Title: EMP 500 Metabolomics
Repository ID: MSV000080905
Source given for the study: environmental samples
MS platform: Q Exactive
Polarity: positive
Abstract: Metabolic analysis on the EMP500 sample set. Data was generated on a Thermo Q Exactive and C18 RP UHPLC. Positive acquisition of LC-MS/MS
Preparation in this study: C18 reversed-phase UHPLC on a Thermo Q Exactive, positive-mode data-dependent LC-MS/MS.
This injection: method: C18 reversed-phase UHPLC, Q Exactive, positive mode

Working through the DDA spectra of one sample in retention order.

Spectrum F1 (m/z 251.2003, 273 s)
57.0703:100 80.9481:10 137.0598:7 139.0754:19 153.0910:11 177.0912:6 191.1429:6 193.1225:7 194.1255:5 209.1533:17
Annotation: Likely formula C16H26O2 ([M+H]+, ion C16H27O2+). Estimated probability 0.93.
Chance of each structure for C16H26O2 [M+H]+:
31% 1,4-ditert-butyl-2,5-dimethoxybenzene, COc1cc(C(C)(C)C)c(OC)cc1C(C)(C)C
69% other

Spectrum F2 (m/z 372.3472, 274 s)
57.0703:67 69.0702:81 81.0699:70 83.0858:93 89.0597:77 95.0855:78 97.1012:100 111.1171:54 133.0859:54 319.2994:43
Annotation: Composition C22H46NO3+; not identified further. Estimated probability 0.99.

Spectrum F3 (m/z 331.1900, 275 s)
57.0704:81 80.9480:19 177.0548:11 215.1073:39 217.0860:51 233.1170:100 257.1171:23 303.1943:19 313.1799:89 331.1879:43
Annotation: Likely formula C20H26O4 ([M+H]+, ion C20H27O4+). Estimated probability 0.85.

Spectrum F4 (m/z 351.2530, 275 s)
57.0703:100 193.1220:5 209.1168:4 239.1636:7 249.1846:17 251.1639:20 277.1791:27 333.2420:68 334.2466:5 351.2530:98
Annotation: Composition C21H35O4+; not identified further. Estimated probability 1.00.

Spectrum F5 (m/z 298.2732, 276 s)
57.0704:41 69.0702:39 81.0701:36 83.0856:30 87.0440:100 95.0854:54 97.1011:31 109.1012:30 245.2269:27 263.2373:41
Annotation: Composition C18H36NO2+; not identified further. Estimated probability 1.00.

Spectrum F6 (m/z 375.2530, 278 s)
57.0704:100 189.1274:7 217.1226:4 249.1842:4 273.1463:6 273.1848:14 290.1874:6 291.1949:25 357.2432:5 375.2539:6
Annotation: Composition C23H35O4+; not identified further. Estimated probability 0.91.

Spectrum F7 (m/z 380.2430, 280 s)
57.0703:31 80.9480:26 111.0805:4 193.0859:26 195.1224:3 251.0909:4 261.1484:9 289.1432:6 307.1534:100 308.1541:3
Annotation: Likely formula C21H30O5 ([M+NH4]+, ion C21H34NO5+). Estimated probability 0.96.

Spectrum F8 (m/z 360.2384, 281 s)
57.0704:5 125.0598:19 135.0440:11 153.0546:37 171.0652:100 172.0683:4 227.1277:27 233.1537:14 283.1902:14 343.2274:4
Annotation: Likely formula C18H30O6 ([M+NH4]+, ion C18H34NO6+). Estimated probability 0.96.
